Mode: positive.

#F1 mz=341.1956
FAINT [0-10%]: 60.0447,69.0700,72.0889,81.0699 [C6H9+],83.0856 [C6H11+],95.0856 [C7H11+],97.1012,99.0444,100.0838,109.1012,135.1168,263.2368,280.2636,298.2740
MODERATE [10-30%]: 81.0336 [C5H5O+],109.0285 [C6H5O2+],127.0390 [C6H7O3+],341.1961 [C18H29O6+ (precursor)]
INTENSE [30-100%]: 71.0856 [C5H11+],99.0805 [C6H11O+]
Call: The ion is C18H29O6+. This ion alone may not settle the call. Confidence 0.91. RT = 7.7 min

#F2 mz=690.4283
FAINT [0-10%]: 86.0965 [C5H12N+],100.1121 [C6H14N+],196.1333 [C11H18NO2+],210.1488 [C12H20NO2+],218.1152 [C11H17NNaO2+],232.1308 [C12H19NNaO2+],236.1258 [C11H19NNaO3+],250.1412 [C12H21NNaO3+],336.1781 [C16H27NNaO5+],351.1973,354.1886 [C16H29NNaO6+],368.2042,463.2771 [C23H40N2NaO6+],563.3300 [C28H48N2NaO8+ loss of C7H13NO],564.3316,577.3456 [C29H50N2NaO8+ loss of C6H11NO]
MODERATE [10-30%]: 184.0734,350.1936 [C17H29NNaO5+]
INTENSE [30-100%]: 690.4285 [C35H61N3NaO9+ (precursor)]
Call: C35H61N3O9, [M+Na]+: C(C)(C)C1C(=O)OC(C(C)C)C(=O)N(C)C(C(C)C)C(=O)OC(CC(C)C)C(=O)N(C)C(C(C)CC)C(=O)OC(C(C)C)C(=O)N1C or an isomer (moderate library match). Alternative with the same formula: Enniatin A1 (CCC(C)C1C(=O)OC(C(C)C)C(=O)N(C)C(C(C)CC)C(=O)OC(C(C)C)C(=O)N(C)C(C(C)C)C(=O)OC(C(C)C)C(=O)N1C). RT = 8.0 min

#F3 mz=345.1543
FAINT [0-10%]: 69.0337 [C4H5O+],85.0284 [C4H5O2+],95.0492 [C6H7O+],95.0857,97.0285 [C5H5O2+],99.0441 [C5H7O2+],100.0840,103.0390 [C4H7O3+],107.0855,109.1012 [C8H13+],110.0320,123.0441 [C7H7O2+],128.0422,139.0391 [C7H7O3+],155.0704 [C8H11O3+ loss of C8H14O5],177.0886,187.0601 [C8H11O5+ loss of C8H14O3],189.1643,191.1794,229.0708 [C10H13O6+ loss of C6H12O2],285.1327 [C14H21O6+ loss of C2H4O2],295.2046
MODERATE [10-30%]: 169.0496 [C8H9O4+ loss of C8H16O4]
INTENSE [30-100%]: 71.0856 [C5H11+],81.0335 [C5H5O+],99.0805 [C6H11O+],109.0285 [C6H5O2+],127.0390 [C6H7O3+]
Call: Best ion formula, uncertain: C16H25O8+. Confidence 0.88. RT = 8.9 min

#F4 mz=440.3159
FAINT [0-10%]: 163.1481 [C12H19+],304.1904 [C18H26NO3+ loss of C10H16]
MODERATE [10-30%]: 69.0700 [C5H9+],81.0699 [C6H9+],95.0855 [C7H11+],105.0699 [C8H9+],107.0855 [C8H11+],109.1012 [C8H13+],119.0855 [C9H11+],121.1012 [C9H13+],133.1012 [C10H13+],145.1012 [C11H13+],159.1169 [C12H15+],161.1325 [C12H17+],175.1481 [C13H19+],178.0863 [C10H12NO2+],332.1855,340.3206,382.2373 [C24H32NO3+ loss of C4H10],394.3132,404.2942 [C28H38NO+ loss of 2 H2O],440.3156 [C28H42NO3+ (precursor)]
INTENSE [30-100%]: 196.0969 [C10H14NO3+],201.1638 [C15H21+],203.1431 [C14H19O+],220.1696 [C14H22NO+],400.2480,422.3056 [C28H40NO2+ loss of H2O]
Call: The ion is C28H42NO3+. Confidence 0.98. RT = 7.5 min

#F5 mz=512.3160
MODERATE [10-30%]: 81.0700 [C6H9+],95.0855 [C7H11+],107.0855 [C8H11+],109.1012 [C8H13+],119.0856 [C9H11+],122.0237 [C6H4NO2+],133.0649 [C9H9O+],133.1013 [C10H13+],135.1169 [C10H15+],147.1169 [C11H15+],157.1012 [C12H13+],171.1170 [C13H15+],173.1325 [C13H17+],175.1118 [C12H15O+],225.1637 [C17H21+],227.1796 [C17H23+],229.1950 [C17H25+],306.2311,406.2747 [C27H36NO2+ loss of C7H6O]
INTENSE [30-100%]: 67.0544 [C5H7+],95.0492 [C6H7O+],107.0492 [C7H7O+],216.0657 [C12H10NO3+],295.2420 [C22H31+],297.2576 [C22H33+],305.2263 [C23H29+],323.2369 [C23H31O+ loss of C11H11NO2],512.3163 [C34H42NO3+ (precursor)]
Call: The ion is C34H42NO3+. Confidence 0.95. RT = 7.8 min

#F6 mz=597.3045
FAINT [0-10%]: 67.0537,69.0329 [C4H5O+],81.0700 [C6H9+],93.0700,95.0856 [C7H11+],107.0857,121.1011,138.0914,151.0389 [C8H7O3+],177.0884,207.0991,213.0911,241.0857,273.0759 [C15H13O5+],277.2162 [C18H29O2+],283.0574,304.0897,311.0918,337.2350,517.3715,543.2754,561.1306,561.2836 [C34H41O7+ loss of 2 H2O]
MODERATE [10-30%]: 229.0861 [C14H13O3+],257.0804 [C15H13O4+],259.0967 [C15H15O4+],285.0756 [C16H13O5+]
INTENSE [30-100%]: 303.0863 [C16H15O6+]
Call: The ion is C34H45O9+. Confidence 0.95. RT = 6.7 min

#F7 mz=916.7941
MODERATE [10-30%]: 79.0544 [C6H7+],123.1169 [C9H15+],149.1325 [C11H17+],163.1481 [C12H19+],243.2110 [C18H27+],280.1808,339.2895 [C21H39O3+],600.5058,617.5123 [C39H69O5+],881.7552
INTENSE [30-100%]: 67.0544 [C5H7+],69.0700 [C5H9+],81.0700 [C6H9+],83.0855 [C6H11+],93.0700 [C7H9+],95.0856 [C7H11+],97.1012 [C7H13+],107.0855 [C8H11+],109.1013 [C8H13+],121.1013 [C9H13+],135.1169 [C10H15+],261.2216 [C18H29O+],278.1751 [C16H24NO3+],279.1784,599.5030 [C39H67O4+],601.5173 [C39H69O4+],603.5341 [C39H71O4+],637.4796
Call: The ion is C57H106NO7+. Confidence 0.91. RT = 12.0 min

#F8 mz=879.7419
FAINT [0-10%]: 105.0700 [C8H9+],123.1168 [C9H15+],145.1015 [C11H13+],147.1168 [C11H15+],175.1473 [C13H19+],259.2050 [C18H27O+],339.2901 [C21H39O3+],523.4510 [C36H59O2+],541.4645
MODERATE [10-30%]: 67.0544 [C5H7+],69.0699 [C5H9+],79.0541 [C6H7+],83.0856 [C6H11+],93.0701 [C7H9+],97.1012 [C7H13+],107.0856 [C8H11+],109.1013 [C8H13+],119.0856 [C9H11+],121.1012 [C9H13+],133.1011 [C10H13+],135.1169 [C10H15+],261.2211 [C18H29O+],598.4923,599.5027 [C39H67O4+]
INTENSE [30-100%]: 81.0699 [C6H9+],95.0856 [C7H11+],597.4872 [C39H65O4+],879.7422 [C57H99O6+ (precursor)]
Call: C57H99O6+; most likely C57H98O6 as [M+H]+. No structure assigned. Confidence 0.93. RT = 11.5 min

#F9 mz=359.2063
FAINT [0-10%]: 69.0336 [C4H5O+],81.0336 [C5H5O+],85.0284,97.0285 [C5H5O2+],99.0441,100.0838,109.0285 [C6H5O2+],183.1019,243.1228 [C12H19O5+ loss of C6H12O2]
MODERATE [10-30%]: 127.0390 [C6H7O3+]
INTENSE [30-100%]: 71.0856 [C5H11+],99.0805 [C6H11O+]
Call: The ion is C18H31O7+. Confidence 0.99. RT = 7.7 min

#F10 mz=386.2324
FAINT [0-10%]: 79.0543 [C6H7+],81.0699 [C6H9+],93.0699 [C7H9+],109.1012 [C8H13+],119.0856 [C9H11+],121.1012 [C9H13+],135.1169,147.1168 [C11H15+],149.1326 [C11H17+],152.0342 [C7H6NO3+],159.1169 [C12H15+],182.0812 [C9H12NO3+],215.1796,318.1699 [C18H24NO4+ loss of C5H8],359.1043
MODERATE [10-30%]: 84.0444 [C4H6NO+],95.0855 [C7H11+],105.0700 [C8H9+],107.0855 [C8H11+],131.0856 [C10H11+],145.1012 [C11H13+],178.0863 [C10H12NO2+],188.0555,188.1517,196.0969 [C10H14NO3+ loss of C13H18O],368.2212 [C23H30NO3+ loss of H2O]
INTENSE [30-100%]: 187.1482 [C14H19+ loss of C9H13NO4],386.2316 [C23H32NO4+ (precursor)]
Call: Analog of Altersetin (CC=CC=CC1C=CC2CC(C)CCC2C1(C)C(O)=C1C(=O)C(C(C)O)N=C1O); mass difference -14.0157, -CH2. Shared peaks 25, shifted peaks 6. Likely C23H31NO4, observed as [M+H]+. Probably one CH2 fewer (demethylated form or lower homolog); the site is not known. The formula is firmer than the structure. RT = 6.9 min

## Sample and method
Mass spectrometer: Q Exactive
Preparation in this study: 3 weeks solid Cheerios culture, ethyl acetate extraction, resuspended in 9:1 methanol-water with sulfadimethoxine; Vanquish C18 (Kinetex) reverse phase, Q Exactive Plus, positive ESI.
Run type: pooled QC
Method: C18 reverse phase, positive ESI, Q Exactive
Title: Chemical and Genetic Fungal Diversity
Tags: LCMS, ALTERNARIA
Repository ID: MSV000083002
